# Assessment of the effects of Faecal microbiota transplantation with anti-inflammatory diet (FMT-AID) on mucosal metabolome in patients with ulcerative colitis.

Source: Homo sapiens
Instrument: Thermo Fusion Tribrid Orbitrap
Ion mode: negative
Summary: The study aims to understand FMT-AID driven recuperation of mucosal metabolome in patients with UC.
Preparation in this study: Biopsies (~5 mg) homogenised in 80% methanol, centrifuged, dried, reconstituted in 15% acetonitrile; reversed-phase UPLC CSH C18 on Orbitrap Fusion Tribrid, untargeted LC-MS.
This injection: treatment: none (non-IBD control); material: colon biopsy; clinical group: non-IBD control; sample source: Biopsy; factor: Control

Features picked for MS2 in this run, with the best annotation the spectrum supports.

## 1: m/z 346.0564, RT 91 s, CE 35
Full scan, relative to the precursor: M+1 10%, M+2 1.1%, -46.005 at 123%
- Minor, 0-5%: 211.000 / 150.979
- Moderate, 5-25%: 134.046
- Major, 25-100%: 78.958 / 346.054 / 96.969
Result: Neutral formula C10H14N5O7P ([M-H]-); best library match adenosine 5'-monophosphate, SMILES Nc1ncnc2c1ncn2C1OC(COP(=O)(O)O)C(O)C1O. Could also be 3'-AMP (Nc1ncnc2c1ncn2C1OC(CO)C(OP(=O)(O)O)C1O).
Peaks: 78.958 = O3P- | 96.969 = H2O4P- | 134.046 = C5H4N5- | 150.979 = C3H4O5P- | 211.000 = C5H8O7P- | 346.054 = C10H13N5O7P- (precursor)

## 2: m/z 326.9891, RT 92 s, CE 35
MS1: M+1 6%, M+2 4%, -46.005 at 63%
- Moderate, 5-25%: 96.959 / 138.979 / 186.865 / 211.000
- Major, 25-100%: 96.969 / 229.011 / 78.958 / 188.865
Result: The ion is C5H13O12P2-. (p = 0.99).
Peaks: 78.958 = O3P- | 96.969 = H2O4P- | 138.979 = C2H4O5P- | 229.011 = C5H10O8P- (loss of H3PO4)

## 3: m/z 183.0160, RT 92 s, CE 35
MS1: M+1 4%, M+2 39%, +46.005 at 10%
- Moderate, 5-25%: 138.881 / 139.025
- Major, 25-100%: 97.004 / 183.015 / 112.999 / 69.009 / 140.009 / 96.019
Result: Likely formula C5H4N4O4 ([M-H]-, ion C5H3N4O4-). (p = 0.99).
Peaks: 69.009 = C2HN2O- | 96.019 = C3H2N3O- (loss of C2HNO3) | 97.004 = C3HN2O2- (loss of C2H2N2O2) | 112.999 = C3HN2O3- (loss of C2H2N2O) | 139.025 = C4H3N4O2- (loss of CO2) | 140.009 = C4H2N3O3- (loss of HNCO) | 183.015 = C5H3N4O4- (precursor)
Ranked candidates for C5H4N4O4 [M-H]-: 5-Hydroxyisourate, O=C1N=C(O)C2(O)NC(O)=NC2=N1 (27%) | 1,3,6,8-Tetraazaspiro[4.4]nonane-2,4,7,9-tetrone, O=C1NC(=O)C2(N1)NC(=O)NC2=O (15%) | O=C1NC(=O)C23NC(=O)NC2(N1)O3 (7%) | 1-hydroxy-7,9-dihydro-3H-purine-2,6,8-trione, O=c1[nH]c2[nH]c(=O)n(O)c(=O)c2[nH]1 (7%) | 4-hydroxy-3,9-dihydropurine-2,6,8-trione, O=C1N=C2C(=O)NC(=O)NC2(O)N1 (5%) | other (39%)

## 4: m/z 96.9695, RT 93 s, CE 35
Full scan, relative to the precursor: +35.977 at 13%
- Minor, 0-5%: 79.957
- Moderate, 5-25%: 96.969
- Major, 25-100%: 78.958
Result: The ion is H2O4P-. Possibly formed in the source. (p = 0.97).
Peaks: 78.958 = O3P- (loss of H2O) | 96.969 = H2O4P- (precursor)

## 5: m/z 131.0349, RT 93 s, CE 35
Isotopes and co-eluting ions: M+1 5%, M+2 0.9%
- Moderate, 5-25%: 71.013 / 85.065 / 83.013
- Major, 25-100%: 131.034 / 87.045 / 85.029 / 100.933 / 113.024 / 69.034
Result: The ion is C5H7O4-. (p = 1.00).
Peaks: 69.034 = C4H5O- (loss of CH2O3) | 71.013 = C3H3O2- (loss of C2H4O2) | 83.013 = C4H3O2- (loss of CH4O2) | 85.029 = C4H5O2- (loss of CH2O2) | 87.045 = C4H7O2- (loss of CO2) | 113.024 = C5H5O3- (loss of H2O) | 131.034 = C5H7O4- (precursor)

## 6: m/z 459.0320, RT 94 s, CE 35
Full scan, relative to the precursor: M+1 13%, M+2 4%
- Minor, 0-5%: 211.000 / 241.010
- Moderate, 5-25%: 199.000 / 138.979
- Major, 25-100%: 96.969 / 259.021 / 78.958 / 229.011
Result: The ion is C10H21O16P2-. (p = 0.94).
Peaks: 78.958 = O3P- | 96.969 = H2O4P- | 138.979 = C2H4O5P- | 199.000 = C4H8O7P- | 211.000 = C5H8O7P- | 229.011 = C5H10O8P- | 259.021 = C6H12O9P-

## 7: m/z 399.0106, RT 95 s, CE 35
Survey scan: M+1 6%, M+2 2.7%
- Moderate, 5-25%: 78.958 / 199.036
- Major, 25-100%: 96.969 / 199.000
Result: The ion is C8H17O14P2-. (p = 0.98).
Peaks: 78.958 = O3P- | 96.969 = H2O4P- | 199.000 = C4H8O7P- | 199.036 = C5H12O6P-

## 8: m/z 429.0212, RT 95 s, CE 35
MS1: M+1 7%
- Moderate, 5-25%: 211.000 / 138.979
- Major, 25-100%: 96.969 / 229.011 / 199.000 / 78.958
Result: Best formula C9H20O15P2 as [M-H]-; not identified further.
Peaks: 78.958 = O3P- | 96.969 = H2O4P- | 138.979 = C2H4O5P- | 199.000 = C4H8O7P- | 211.000 = C5H8O7P- | 229.011 = C5H10O8P-

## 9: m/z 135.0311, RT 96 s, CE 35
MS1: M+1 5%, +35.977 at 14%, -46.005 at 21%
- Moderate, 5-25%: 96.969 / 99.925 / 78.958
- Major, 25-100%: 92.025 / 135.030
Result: The ion is C5H3N4O-. (p = 0.92).
Peaks: 92.025 = C4H2N3- (loss of HNCO) | 135.030 = C5H3N4O- (precursor)

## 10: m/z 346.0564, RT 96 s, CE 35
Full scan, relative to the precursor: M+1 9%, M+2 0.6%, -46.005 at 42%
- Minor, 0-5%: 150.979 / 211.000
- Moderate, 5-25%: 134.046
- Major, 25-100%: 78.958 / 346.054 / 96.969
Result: adenosine 5'-monophosphate, C10H14N5O7P, [M-H]-, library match (level 2). SMILES Nc1ncnc2c1ncn2C1OC(COP(=O)(O)O)C(O)C1O Could also be 3'-AMP (Nc1ncnc2c1ncn2C1OC(CO)C(OP(=O)(O)O)C1O).
Peaks: 78.958 = O3P- | 96.969 = H2O4P- | 134.046 = C5H4N5- | 150.979 = C3H4O5P- | 211.000 = C5H8O7P- | 346.054 = C10H13N5O7P- (precursor)

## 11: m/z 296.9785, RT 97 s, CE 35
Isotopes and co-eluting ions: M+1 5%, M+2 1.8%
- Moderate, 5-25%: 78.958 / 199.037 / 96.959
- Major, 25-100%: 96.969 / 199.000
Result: The ion is C4H11O11P2-. (p = 0.98).
Peaks: 78.958 = O3P- | 96.969 = H2O4P- | 199.000 = C4H8O7P- (loss of H3PO4)

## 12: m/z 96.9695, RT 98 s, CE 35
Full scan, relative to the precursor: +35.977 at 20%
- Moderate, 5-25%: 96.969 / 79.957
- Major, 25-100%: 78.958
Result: The ion is H2O4P-. Possibly formed in the source. (p = 0.96).
Peaks: 78.958 = O3P- (loss of H2O) | 96.969 = H2O4P- (precursor)

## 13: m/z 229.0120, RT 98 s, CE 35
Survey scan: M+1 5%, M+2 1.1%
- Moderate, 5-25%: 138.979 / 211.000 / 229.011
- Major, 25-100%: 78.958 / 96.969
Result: The ion is C5H10O8P-. (p = 1.00).
Peaks: 78.958 = O3P- | 96.969 = H2O4P- | 138.979 = C2H4O5P- (loss of C3H6O3) | 211.000 = C5H8O7P- (loss of H2O) | 229.011 = C5H10O8P- (precursor)

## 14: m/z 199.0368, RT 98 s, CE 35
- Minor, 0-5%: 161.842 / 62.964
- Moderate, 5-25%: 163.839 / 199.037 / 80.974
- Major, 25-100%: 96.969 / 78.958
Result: Likely formula C5H13O6P ([M-H]-, ion C5H12O6P-). (p = 0.90).
Peaks: 78.958 = O3P- | 80.974 = H2O3P- | 96.969 = H2O4P- | 199.037 = C5H12O6P- (precursor)
Ranked candidates for C5H13O6P [M-H]-: [(2R,3S)-2,3,4-trihydroxypentyl] dihydrogen phosphite, CC(O)C(O)C(O)COP(O)O (9%) | OCC(CO)(CO)COP(O)O (4%) | other (87%)

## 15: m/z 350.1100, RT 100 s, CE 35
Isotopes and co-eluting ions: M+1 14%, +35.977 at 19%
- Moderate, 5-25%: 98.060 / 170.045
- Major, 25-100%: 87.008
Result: Likely formula C13H21NO10 ([M-H]-, ion C13H20NO10-). (p = 0.96).
Peaks: 87.008 = C3H3O3- | 98.060 = C5H8NO- | 170.045 = C7H8NO4-
Ranked candidates for C13H21NO10 [M-H]-: N-Acetyl-9-O-acetylneuraminic acid, CC(=O)NC1C(O)CC(O)(C(=O)O)OC1C(O)C(O)COC(C)=O (47%) | 7-O-Acetyl-N-acetylneuraminic acid, CC(=O)NC1C(O)CC(O)(C(=O)O)OC1C(OC(C)=O)C(O)CO (10%) | CC(=O)NC(C(O)CC(=O)C(=O)O)C(O)C(O)C(O)COC(C)=O (5%) | CC(=O)NC1C(O)CC(O)(C(=O)O)OC1C(O)C(CO)OC(C)=O (4%) | CC(=O)NC1C(OC(C)=O)CC(O)(C(=O)O)OC1C(O)C(O)CO (3%) | other (31%)

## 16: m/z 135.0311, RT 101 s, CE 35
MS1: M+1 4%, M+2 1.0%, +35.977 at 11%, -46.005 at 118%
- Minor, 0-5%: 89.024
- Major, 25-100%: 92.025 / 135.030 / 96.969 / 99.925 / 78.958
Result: The ion is C5H3N4O-. (p = 0.92).
Peaks: 92.025 = C4H2N3- (loss of HNCO) | 135.030 = C5H3N4O- (precursor)

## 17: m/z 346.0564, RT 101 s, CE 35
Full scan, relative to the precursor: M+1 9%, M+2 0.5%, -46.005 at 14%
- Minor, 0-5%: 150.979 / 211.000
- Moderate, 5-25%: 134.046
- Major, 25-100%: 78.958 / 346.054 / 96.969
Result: [M-H]-, C10H14N5O7P, Nc1ncnc2c1ncn2C1OC(COP(=O)(O)O)C(O)C1O, adenosine 5'-monophosphate [level 2] Ambiguous: 3'-AMP (Nc1ncnc2c1ncn2C1OC(CO)C(OP(=O)(O)O)C1O) fits too.
Peaks: 78.958 = O3P- | 96.969 = H2O4P- | 134.046 = C5H4N5- | 150.979 = C3H4O5P- | 211.000 = C5H8O7P- | 346.054 = C10H13N5O7P- (precursor)

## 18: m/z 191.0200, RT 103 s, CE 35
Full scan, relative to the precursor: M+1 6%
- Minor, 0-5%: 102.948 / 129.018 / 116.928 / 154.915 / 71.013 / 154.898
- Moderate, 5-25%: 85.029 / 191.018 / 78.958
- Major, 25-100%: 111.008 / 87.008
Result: Citric acid, C6H8O7, [M-H]-, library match (level 2). SMILES O=C(O)CC(O)(CC(=O)O)C(=O)O.
Peaks: 85.029 = C4H5O2- | 87.008 = C3H3O3- | 111.008 = C5H3O3- (loss of CH4O4) | 129.018 = C5H5O4- (loss of CH2O3) | 191.018 = C6H7O7- (precursor)

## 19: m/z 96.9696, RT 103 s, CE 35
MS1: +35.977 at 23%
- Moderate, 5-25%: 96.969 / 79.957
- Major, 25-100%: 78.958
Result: The ion is H2O4P-. Possibly formed in the source. (p = 0.96).
Peaks: 78.958 = O3P- (loss of H2O) | 96.969 = H2O4P- (precursor)

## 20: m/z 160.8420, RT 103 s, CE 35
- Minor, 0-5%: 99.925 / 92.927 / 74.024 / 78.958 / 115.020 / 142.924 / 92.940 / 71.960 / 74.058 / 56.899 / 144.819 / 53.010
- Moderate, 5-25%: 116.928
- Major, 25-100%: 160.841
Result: Not annotated.

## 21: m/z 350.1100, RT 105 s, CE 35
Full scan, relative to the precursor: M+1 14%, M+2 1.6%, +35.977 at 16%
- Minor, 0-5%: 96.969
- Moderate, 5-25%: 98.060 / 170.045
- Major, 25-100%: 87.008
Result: Likely formula C13H21NO10 ([M-H]-, ion C13H20NO10-). Likely class: Organooxygen compounds. (p = 0.95).
Peaks: 87.008 = C3H3O3- | 98.060 = C5H8NO- | 170.045 = C7H8NO4-
Ranked candidates for C13H21NO10 [M-H]-: N-Acetyl-9-O-acetylneuraminic acid, CC(=O)NC1C(O)CC(O)(C(=O)O)OC1C(O)C(O)COC(C)=O (47%) | 7-O-Acetyl-N-acetylneuraminic acid, CC(=O)NC1C(O)CC(O)(C(=O)O)OC1C(OC(C)=O)C(O)CO (10%) | CC(=O)NC(C(O)CC(=O)C(=O)O)C(O)C(O)C(O)COC(C)=O (5%) | CC(=O)NC1C(O)CC(O)(C(=O)O)OC1C(O)C(CO)OC(C)=O (4%) | CC(=O)NC1C(OC(C)=O)CC(O)(C(=O)O)OC1C(O)C(O)CO (3%) | other (31%)

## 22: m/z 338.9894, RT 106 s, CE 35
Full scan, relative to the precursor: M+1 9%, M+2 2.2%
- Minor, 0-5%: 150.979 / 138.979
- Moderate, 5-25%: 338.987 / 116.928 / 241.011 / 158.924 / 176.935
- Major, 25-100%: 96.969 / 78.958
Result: Likely formula C6H14O12P2 ([M-H]-, ion C6H13O12P2-). (p = 0.99).
Peaks: 78.958 = O3P- | 96.969 = H2O4P- | 241.011 = C6H10O8P- (loss of H3PO4) | 338.987 = C6H13O12P2- (precursor)
Ranked candidates for C6H14O12P2 [M-H]-: Fosfructose, O=P(O)(O)OCC1OC(O)(COP(=O)(O)O)C(O)C1O (30%) | 1,6-di-O-phosphono-fructose, O=C(COP(=O)(O)O)C(O)C(O)C(O)COP(=O)(O)O (14%) | Fructose 2,6-bisphosphate, O=P(O)(O)OCC1OC(CO)(OP(=O)(O)O)C(O)C1O (13%) | other (43%)
